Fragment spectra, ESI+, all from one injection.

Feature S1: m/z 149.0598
91.0577 (7), 105.0316 (3), 106.9753 (5), 107.0486 (38, C7H7O+ (C2H2O lost)), 120.0956 (7), 122.0579 (6), 131.9984 (11), 149.0593 (100, C9H9O2+ precursor)
ID: C9H9O2+; most likely C9H8O2 as [M+H]+. No structure assigned. Estimated probability 0.95. tR 152 s.
Ranked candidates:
  3-(2-hydroxyphenyl)propanoate, O=C(O)CCc1ccccc1O as [M+H-H2O]+: 0.18
  5-methyl-2-methylidene-1,3-benzodioxole, C=C1Oc2ccc(C)cc2O1 as [M+H]+: 0.04
  2-methylidene-6H-cyclohepta[d][1,3]dioxole, C=C1OC2=C(C=CCC=C2)O1 as [M+H]+: 0.04
  other: 0.74

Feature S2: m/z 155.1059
81.0695 (3, C6H9+ (C3H6O2 lost)), 85.0269 (3, C4H5O2+ (C5H10 lost)), 93.0691 (8, C7H9+ (C2H6O2 lost)), 95.0850 (51, C7H11+ (C2H4O2 lost)), 96.0881 (5), 99.0793 (2, C6H11O+ (C3H4O lost)), 101.0549 (3), 109.1014 (21, C8H13+ (CH2O2 lost)), 110.0731 (2), 113.0574 (5), 113.0946 (3, C7H13O+ (C2H2O lost)), 119.0853 (9, C9H11+ (2 H2O lost)), 137.0954 (22, C9H13O+ (H2O lost)), 155.1058 (100, C9H15O2+ precursor)
ID: Composition C9H15O2+; not identified further. Class: Lactones. Estimated probability 1.00. tR 214 s.

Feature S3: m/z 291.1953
93.0696 (9, C7H9+), 131.0785 (9), 157.0911 (10), 179.1124 (11), 185.1215 (8), 186.0987 (9), 242.2444 (18), 254.2518 (9), 271.2217 (9), 273.1829 (100, C18H25O2+ (H2O lost)), 274.1889 (11), 274.2208 (11), 275.1960 (13), 291.1954 (45, C18H27O3+ precursor)
ID: C18H27O3+; most likely C18H26O3 as [M+H]+. No structure assigned. Estimated probability 0.90. tR 287 s.

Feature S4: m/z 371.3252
85.0290 (2), 111.1150 (2), 117.0673 (2), 123.0813 (2), 173.1259 (4), 213.1469 (2), 268.2620 (100, C17H34NO+), 269.2635 (13), 277.2178 (4), 295.2215 (3), 371.3248 (17, C21H43N2O3+ precursor)
ID: Composition C21H43N2O3+; not identified further. Estimated probability 0.99. tR 318 s.

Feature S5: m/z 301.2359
107.0886 (7), 109.1005 (14, C8H13+), 111.0818 (7), 125.1327 (10, C9H17+), 135.1190 (15), 149.1345 (7), 191.1781 (45, C14H23+), 192.1817 (16), 209.1877 (100, C14H25O+ (C3H8O3 lost)), 210.1926 (14), 227.1999 (23, C14H27O2+ (C3H6O2 lost)), 283.2271 (44, C17H31O3+ (H2O lost)), 284.2294 (9), 301.2364 (30, C17H33O4+ precursor)
ID: Composition C17H33O4+; not identified further. Class: Glycerolipids. Estimated probability 1.00. tR 363 s.

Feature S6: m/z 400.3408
85.0285 (13, C4H5O2+), 95.0854 (3, C7H11+), 97.1014 (7, C7H13+), 109.1026 (3), 183.1733 (19, C12H23O+), 201.1840 (10, C12H25O2+), 202.1857 (3), 219.1957 (7, C12H27O3+), 255.2255 (4), 283.2578 (4), 285.1819 (5), 296.2961 (4), 341.2636 (3), 400.3406 (100, C23H46NO4+ precursor)
ID: Composition C23H46NO4+; not identified further. Class: Fatty Acyls. Estimated probability 0.94. tR 378 s.

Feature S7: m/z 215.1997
85.1041 (2), 87.0441 (2, C4H7O2+), 89.0583 (5), 95.0835 (2), 96.0849 (1), 97.1002 (2, C7H13+), 103.0742 (11, C5H11O2+), 117.0892 (5, C6H13O2+ (C7H14 lost)), 121.0877 (2), 125.0937 (3), 135.1112 (1), 139.1133 (3), 173.1388 (2), 215.1994 (100, C13H27O2+ precursor)
ID: C13H27O2+; most likely C13H26O2 as [M+H]+. No structure assigned. Estimated probability 0.95. tR 400 s.
Ranked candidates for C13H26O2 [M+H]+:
  Methyl laurate, CCCCCCCCCCCC(=O)OC: 0.30
  Ethyl undecanoate, CCCCCCCCCCC(=O)OCC: 0.14
  Undecyl acetate, CCCCCCCCCCCOC(C)=O: 0.10
  other: 0.46

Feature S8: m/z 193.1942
95.0843 (100, C7H11+ (C7H14 lost)), 97.1011 (51, C7H13+ (C7H12 lost)), 109.1022 (46), 111.1213 (23), 137.1331 (48, C10H17+ (C4H8 lost)), 174.9941 (12), 193.1939 (71, C14H25+ precursor)
ID: Composition C14H25+; not identified further. Estimated probability 0.99. tR 418 s.

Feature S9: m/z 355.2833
95.0836 (4), 109.0971 (5), 121.1014 (5, C9H13+), 123.1150 (3, C9H15+), 163.1464 (3, C12H19+), 175.1468 (4, C13H19+), 179.1780 (3, C13H23+), 245.2263 (22, C18H29+), 246.2248 (3), 263.2345 (21, C18H31O+ (C3H8O3 lost)), 264.2383 (3), 337.2701 (7, C21H37O3+ (H2O lost)), 353.2643 (4), 355.2801 (100, C21H39O4+ precursor)
ID: Level 3: C21H38O4 | [M+H]+ | MG 18:2 or isomer. Belongs to monoacylglycerol. tR 426 s.

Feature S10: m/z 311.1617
135.0432 (11, C8H7O2+ methylenedioxybenzyl or methoxybenzoyl), 136.0455 (1), 161.0949 (35, C11H13O+ (piece *C(=O)c1ccc(C(C)(C)C)cc1)), 162.0975 (3), 177.0555 (3), 203.1079 (1), 255.0981 (1), 279.2309 (1), 311.1619 (100, C20H23O3+ precursor)
ID: Putatively Avobenzone (C20H22O3, [M+H]+): COc1ccc(C(=O)CC(=O)c2ccc(C(C)(C)C)cc2)cc1. Belongs to Linear 1,3-diarylpropanoids. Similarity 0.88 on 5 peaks. tR 432 s.

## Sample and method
Organism: Homo sapiens
Instrument: maXis
Study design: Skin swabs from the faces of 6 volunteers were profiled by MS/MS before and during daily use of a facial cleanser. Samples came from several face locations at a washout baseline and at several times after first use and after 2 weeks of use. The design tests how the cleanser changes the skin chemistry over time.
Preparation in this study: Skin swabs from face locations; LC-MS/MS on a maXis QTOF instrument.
Material: facial skin swab
Time: end of washout, week 4
Treatment: no cleanser (washout, water only)
Project: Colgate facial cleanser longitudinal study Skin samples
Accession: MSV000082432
